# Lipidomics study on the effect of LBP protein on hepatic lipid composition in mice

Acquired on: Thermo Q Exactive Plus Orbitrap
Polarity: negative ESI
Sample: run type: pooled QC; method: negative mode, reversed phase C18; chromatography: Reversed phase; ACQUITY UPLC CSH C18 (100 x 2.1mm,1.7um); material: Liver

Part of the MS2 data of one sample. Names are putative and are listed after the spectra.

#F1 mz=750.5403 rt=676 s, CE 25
259.242 6
303.231 100 C20H31O2-
331.263 5
446.305 5
464.312 12 C23H47NO6P-
750.540 24 precursor
#F2 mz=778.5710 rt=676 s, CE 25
255.231 9 C16H31O2-
285.258 7
303.232 17
329.246 100 C22H33O2-
357.277 4 C24H37O2-
448.316 5 C23H47NO5P-
466.325 15
778.573 41 precursor
#F3 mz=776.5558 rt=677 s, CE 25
303.231 50 C20H31O2-
329.246 100 C22H33O2-
331.262 14 C22H35O2-
464.309 15
466.322 9
490.328 12
608.025 10
776.551 50 precursor
#F4 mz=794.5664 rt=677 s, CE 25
283.262 40 C18H35O2-
331.262 100 C22H35O2-
480.306 7 C23H47NO7P-
794.566 24 precursor
#F5 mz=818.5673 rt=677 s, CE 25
140.010 7 C2H7NO4P-
196.036 4 C5H11NO5P-
227.157 7
229.194 9 C17H25-
283.240 44 C21H31-
303.231 4 C20H31O2-
311.293 76 C20H39O2-
327.231 100 C22H31O2-
327.276 4
508.336 19 C25H51NO7P-
818.566 38 precursor
#F6 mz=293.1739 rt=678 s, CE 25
127.075 5 C7H11O2-
220.146 17 C14H20O2-•
221.153 71 C14H21O2-
236.103 100 C13H16O4-•
293.174 26 precursor
#F7 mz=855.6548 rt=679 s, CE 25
168.041 16 C4H11NO4P-
303.230 5 C20H31O2-
795.634 100 C46H88N2O6P-
#F8 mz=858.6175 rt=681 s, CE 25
78.957 6 O3P-
168.041 11 C4H11NO4P-
255.232 7 C16H31O2-
279.231 74 C18H31O2-
281.247 78 C18H33O2-
283.262 17 C18H35O2-
307.262 46 C20H35O2-
309.278 47 C20H37O2-
311.293 24 C20H39O2-
335.294 10 C22H39O2-
797.642 24
798.599 100
#F9 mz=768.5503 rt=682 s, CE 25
283.262 36 C18H35O2-
305.246 100 C20H33O2-
480.305 6 C23H47NO7P-
768.549 19 precursor
#F10 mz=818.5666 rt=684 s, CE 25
140.011 5 C2H7NO4P-
229.193 6
283.241 45 C21H31-
311.293 84 C20H39O2-
327.231 100 C22H31O2-
508.338 15
818.567 43 precursor
#F11 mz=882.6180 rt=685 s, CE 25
259.241 5 C19H31-
303.231 100 C20H31O2-
311.294 34 C20H39O2-
536.371 7
822.597 41 C47H85NO8P-
#F12 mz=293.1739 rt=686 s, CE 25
220.145 18 C14H20O2-•
221.153 68 C14H21O2-
236.104 100 C13H16O4-•
293.175 22 precursor

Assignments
F1 (750.5403): C43H77NO7P-; most likely C43H78NO7P as [M-H]-. No structure assigned.
F2 (778.5710): C45H81NO7P-; most likely C45H82NO7P as [M-H]-. No structure assigned.
F3 (776.5558): C45H79NO7P-; most likely C45H80NO7P as [M-H]-. No structure assigned.
F4 (794.5664): Lipid: PE 18:0_22:4 (C45H82NO8P, [M-H]-).
F5 (818.5673): Fragments are those of a phosphatidylethanolamine. Mass fits PE 20:0_22:6, C47H82NO8P, as [M-H]-.
F6 (293.1739): C17H25O4-; most likely C17H26O4 as [M-H]-. No structure assigned.
Ranked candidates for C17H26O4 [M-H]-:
- CC(C)(C)C1=CC(O)(CCC(=O)O)C=C(C(C)(C)C)C1=O: 37%
- CCOC(=O)C1=CC(O)(C(C)(C)C)C(=O)C(C(C)(C)C)=C1: 4%
- (3,5-ditert-butyl-4-hydroxyphenyl) 3-hydroxypropanoate, CC(C)(C)c1cc(OC(=O)CCO)cc(C(C)(C)C)c1O: 4%
- something else: 55%
F7 (855.6548): SM 42:3;O2, C47H91N2O6P, [M+HCOO]-; sphingomyelin by its class-specific fragments. Only the total of carbons and double bonds is known.
F8 (858.6175): Lipid: PC 38:2 (C46H88NO8P, [M+HCOO]-).
F9 (768.5503): Lipid: PE 18:0_20:3 (C43H80NO8P, [M-H]-). Chain lengths come from the fragments; sn-positions and double-bond positions are open.
F10 (818.5666): phosphatidylethanolamine; PE 20:0_22:6; C47H82NO8P; [M-H]-.
F11 (882.6180): PC 20:0_20:4, C48H88NO8P, [M+HCOO]-; phosphatidylcholine by its class-specific fragments.
F12 (293.1739): The ion is C17H25O4-.
